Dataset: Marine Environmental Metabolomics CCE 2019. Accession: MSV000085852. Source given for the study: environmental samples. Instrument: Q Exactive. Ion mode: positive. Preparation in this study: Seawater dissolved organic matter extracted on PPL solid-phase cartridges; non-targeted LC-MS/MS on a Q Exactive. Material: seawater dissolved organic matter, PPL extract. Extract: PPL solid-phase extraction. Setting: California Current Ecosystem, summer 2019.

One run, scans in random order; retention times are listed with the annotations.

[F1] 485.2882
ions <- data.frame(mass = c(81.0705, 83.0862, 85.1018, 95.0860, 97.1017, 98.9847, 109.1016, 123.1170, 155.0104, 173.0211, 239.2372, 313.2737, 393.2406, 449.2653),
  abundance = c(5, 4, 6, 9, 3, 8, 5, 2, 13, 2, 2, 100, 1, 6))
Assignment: Lipid LPG 16:0 (C22H45O9P, [M+H]+); chains and positions are not fixed. Retention time: 10.86 min.

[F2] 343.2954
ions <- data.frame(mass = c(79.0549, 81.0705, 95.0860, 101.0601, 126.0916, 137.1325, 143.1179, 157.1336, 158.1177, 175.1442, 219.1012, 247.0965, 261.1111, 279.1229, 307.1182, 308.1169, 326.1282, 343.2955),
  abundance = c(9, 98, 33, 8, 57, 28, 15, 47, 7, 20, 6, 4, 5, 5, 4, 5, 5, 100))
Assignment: Ion formula C19H39N2O3+; adduct and structure open. Retention time: 4.33 min.

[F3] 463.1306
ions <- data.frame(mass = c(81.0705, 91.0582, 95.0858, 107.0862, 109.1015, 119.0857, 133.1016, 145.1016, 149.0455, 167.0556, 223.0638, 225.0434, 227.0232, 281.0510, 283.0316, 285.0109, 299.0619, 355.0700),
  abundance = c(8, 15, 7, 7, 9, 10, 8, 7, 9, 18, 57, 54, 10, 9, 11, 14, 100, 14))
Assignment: Ion formula C23H22F3N2O3S+; adduct and structure open. Retention time: 10.89 min.

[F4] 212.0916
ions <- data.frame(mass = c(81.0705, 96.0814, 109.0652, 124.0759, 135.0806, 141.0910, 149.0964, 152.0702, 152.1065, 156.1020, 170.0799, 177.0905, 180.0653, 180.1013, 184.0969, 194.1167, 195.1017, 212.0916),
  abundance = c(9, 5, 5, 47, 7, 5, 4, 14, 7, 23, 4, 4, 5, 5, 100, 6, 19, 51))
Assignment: Ion formula C10H14NO4+; adduct and structure open. Retention time: 4.76 min.

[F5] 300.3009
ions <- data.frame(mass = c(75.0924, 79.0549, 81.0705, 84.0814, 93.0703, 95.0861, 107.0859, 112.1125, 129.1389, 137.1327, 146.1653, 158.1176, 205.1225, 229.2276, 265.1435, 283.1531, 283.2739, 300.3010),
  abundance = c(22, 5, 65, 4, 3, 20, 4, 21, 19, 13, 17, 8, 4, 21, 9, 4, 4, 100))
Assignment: Ion C17H38N3O+, likely [M+H]+ of C17H37N3O; structure open. Retention time: 7.20 min.

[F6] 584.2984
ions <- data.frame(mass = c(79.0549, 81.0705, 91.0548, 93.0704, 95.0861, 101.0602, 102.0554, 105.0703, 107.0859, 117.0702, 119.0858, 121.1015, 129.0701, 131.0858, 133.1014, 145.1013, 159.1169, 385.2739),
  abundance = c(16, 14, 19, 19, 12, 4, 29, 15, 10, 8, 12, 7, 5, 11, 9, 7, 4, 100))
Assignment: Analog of LPS 22:6; mass difference +14.0157, +CH2. That gives C29H46NO9P ([M+H]+). The link is tentative. Retention time: 9.92 min.

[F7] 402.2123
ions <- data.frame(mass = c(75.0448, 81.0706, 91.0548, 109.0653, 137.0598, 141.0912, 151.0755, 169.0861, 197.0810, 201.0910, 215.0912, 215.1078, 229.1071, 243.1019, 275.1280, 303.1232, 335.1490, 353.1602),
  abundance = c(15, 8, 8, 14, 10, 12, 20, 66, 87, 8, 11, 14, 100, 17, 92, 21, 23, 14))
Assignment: Ion C19H32NO8+, likely [M+NH4]+ of C19H28O8; structure open. Retention time: 9.19 min.

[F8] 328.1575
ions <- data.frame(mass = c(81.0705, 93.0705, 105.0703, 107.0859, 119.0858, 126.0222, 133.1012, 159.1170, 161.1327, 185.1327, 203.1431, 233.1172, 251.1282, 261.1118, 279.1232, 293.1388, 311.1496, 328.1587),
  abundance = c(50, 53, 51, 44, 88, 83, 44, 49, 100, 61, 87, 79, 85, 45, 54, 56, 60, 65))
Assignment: Ion formula C16H26NO4S+; adduct and structure open. Retention time: 7.68 min.

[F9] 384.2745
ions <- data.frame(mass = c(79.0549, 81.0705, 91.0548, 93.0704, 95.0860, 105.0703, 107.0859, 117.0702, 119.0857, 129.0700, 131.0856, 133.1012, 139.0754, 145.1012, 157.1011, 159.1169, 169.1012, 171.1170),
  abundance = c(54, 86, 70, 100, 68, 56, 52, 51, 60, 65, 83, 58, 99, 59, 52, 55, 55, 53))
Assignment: Ion C21H38NO5+, likely [M+NH4]+ of C21H34O5; structure open. Retention time: 9.27 min.

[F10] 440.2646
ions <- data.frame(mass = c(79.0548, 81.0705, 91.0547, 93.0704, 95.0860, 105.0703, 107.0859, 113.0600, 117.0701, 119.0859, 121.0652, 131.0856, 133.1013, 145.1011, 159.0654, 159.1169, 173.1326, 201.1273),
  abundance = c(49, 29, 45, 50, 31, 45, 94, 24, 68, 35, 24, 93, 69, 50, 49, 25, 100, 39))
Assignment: Ion C23H38NO7+, likely [M+NH4]+ of C23H34O7; structure open. Retention time: 10.63 min.

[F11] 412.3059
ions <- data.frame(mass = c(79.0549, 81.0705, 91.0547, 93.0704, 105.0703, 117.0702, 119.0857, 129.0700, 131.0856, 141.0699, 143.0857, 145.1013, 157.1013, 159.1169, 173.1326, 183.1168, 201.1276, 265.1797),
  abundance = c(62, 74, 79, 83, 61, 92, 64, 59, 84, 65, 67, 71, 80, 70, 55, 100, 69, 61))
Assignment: Ion C23H42NO5+, likely [M+NH4]+ of C23H38O5; structure open. Retention time: 10.39 min.

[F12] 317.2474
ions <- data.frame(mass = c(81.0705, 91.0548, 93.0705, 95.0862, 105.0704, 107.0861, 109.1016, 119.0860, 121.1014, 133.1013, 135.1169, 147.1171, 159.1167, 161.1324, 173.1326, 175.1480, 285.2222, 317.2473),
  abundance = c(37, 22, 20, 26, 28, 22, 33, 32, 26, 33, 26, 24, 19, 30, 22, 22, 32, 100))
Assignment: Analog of FA 20:5 ethyl ester; mass difference -14.0157, -CH2. Ion C21H33O2+, neutral C21H32O2. Suggests one CH2 fewer (demethylated form or lower homolog). Retention time: 11.31 min.

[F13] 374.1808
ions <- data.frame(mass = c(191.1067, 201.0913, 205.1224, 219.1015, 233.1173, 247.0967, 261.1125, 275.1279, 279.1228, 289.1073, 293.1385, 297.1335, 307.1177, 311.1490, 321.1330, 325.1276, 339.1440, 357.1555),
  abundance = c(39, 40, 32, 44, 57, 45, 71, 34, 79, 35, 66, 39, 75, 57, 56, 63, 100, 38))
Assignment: Ion C17H28NO8+, likely [M+NH4]+ of C17H24O8; structure open. Retention time: 6.04 min.

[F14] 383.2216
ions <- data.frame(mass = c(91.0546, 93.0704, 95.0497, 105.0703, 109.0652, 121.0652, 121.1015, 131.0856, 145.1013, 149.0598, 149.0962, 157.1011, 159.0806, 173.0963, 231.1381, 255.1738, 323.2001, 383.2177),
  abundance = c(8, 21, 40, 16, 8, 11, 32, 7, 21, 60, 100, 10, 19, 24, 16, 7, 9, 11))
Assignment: Ion formula C24H31O4+; adduct and structure open. Retention time: 10.85 min.

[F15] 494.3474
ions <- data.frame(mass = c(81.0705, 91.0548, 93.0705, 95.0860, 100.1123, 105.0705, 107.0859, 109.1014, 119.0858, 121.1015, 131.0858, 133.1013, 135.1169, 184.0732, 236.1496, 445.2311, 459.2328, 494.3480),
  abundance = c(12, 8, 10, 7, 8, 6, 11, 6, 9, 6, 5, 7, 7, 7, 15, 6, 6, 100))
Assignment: [M+H]+ of LDGTS 18:4, C28H47NO6 (rule-based lipid annotation). The chain is known only by its carbons and double bonds. Retention time: 9.67 min.

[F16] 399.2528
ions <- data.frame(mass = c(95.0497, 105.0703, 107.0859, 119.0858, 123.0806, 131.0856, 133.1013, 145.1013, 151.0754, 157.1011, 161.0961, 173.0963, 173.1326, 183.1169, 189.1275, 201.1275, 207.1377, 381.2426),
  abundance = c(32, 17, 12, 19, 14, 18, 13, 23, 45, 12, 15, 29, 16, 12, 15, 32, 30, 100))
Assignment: Ion formula C25H35O4+; adduct and structure open. Retention time: 9.66 min.

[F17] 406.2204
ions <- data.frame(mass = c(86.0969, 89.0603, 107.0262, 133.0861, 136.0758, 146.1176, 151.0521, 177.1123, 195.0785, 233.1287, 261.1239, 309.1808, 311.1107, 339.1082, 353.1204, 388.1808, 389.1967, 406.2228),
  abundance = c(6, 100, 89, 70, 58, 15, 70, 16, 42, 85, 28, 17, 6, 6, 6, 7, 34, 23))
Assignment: Ion formula C16H37ClNO8+; adduct and structure open. Class: Organooxygen compounds. Retention time: 5.05 min.

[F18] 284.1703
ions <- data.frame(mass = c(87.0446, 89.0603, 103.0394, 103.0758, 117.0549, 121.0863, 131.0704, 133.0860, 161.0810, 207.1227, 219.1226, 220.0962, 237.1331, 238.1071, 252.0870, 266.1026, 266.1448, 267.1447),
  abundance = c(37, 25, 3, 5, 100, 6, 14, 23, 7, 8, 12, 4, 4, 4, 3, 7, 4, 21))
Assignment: Ion C11H26NO7+, likely [M+NH4]+ of C11H22O7; structure open. Class: Carboxylic acids and derivatives. Retention time: 3.38 min.

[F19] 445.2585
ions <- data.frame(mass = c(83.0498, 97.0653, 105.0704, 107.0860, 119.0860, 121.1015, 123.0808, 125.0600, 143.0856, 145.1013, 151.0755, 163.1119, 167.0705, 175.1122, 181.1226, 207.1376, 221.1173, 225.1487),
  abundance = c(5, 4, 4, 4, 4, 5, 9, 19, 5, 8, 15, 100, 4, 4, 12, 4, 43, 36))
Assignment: Best ion formula, uncertain: C26H37O6+. Retention time: 7.64 min.

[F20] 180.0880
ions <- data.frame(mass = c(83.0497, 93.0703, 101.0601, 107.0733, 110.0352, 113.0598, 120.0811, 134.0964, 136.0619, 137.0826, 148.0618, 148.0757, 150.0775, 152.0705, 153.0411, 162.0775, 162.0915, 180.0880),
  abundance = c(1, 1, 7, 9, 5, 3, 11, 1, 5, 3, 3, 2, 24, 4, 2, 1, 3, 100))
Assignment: Ion formula C7H10N5O+; adduct and structure open. Class: Imidazopyrimidines. Retention time: 1.05 min.
Chance of each structure for C7H9N5O [M+H]+: 9-(methoxymethyl)purin-6-amine, COCn1cnc2c(N)ncnc21, p=0.27; something else, p=0.73

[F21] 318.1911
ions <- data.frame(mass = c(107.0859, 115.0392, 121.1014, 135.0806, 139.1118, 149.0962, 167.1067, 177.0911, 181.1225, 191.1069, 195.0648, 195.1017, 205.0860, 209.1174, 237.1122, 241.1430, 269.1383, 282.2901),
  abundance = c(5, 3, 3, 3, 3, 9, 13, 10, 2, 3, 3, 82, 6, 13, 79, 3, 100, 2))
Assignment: Ion C15H28NO6+, likely [M+NH4]+ of C15H24O6; structure open. Retention time: 8.98 min.

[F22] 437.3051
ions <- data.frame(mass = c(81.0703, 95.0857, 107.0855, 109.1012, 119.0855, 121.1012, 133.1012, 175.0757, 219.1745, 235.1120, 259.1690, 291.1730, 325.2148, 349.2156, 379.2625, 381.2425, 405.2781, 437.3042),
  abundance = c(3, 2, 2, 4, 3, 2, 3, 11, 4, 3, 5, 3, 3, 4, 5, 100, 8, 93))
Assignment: Ion formula C29H41O3+; adduct and structure open. Retention time: 11.51 min.

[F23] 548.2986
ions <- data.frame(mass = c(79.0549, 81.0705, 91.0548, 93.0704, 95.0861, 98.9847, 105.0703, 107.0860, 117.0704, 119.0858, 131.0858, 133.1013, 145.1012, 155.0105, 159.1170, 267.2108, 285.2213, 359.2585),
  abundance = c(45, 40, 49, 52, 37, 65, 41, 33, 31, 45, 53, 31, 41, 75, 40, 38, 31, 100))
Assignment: Ion formula C26H47NO9P+; adduct and structure open. Class: Glycerophospholipids. Retention time: 9.95 min.

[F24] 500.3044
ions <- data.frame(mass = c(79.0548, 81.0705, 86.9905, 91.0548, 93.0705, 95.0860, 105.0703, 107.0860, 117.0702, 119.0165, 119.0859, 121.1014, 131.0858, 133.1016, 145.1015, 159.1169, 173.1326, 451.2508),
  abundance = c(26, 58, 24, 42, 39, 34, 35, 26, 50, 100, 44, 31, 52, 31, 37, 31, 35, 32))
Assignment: Ion C26H46NO6S+, likely [M+NH4]+ of C26H42O6S; structure open. Retention time: 10.77 min.

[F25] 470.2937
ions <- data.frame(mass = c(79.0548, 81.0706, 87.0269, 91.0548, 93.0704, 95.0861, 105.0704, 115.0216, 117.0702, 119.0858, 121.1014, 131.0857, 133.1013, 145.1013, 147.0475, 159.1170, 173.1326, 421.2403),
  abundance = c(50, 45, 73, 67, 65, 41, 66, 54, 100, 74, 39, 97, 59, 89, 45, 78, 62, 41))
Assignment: Best ion formula, uncertain: C25H44NO5S+. Retention time: 10.98 min.
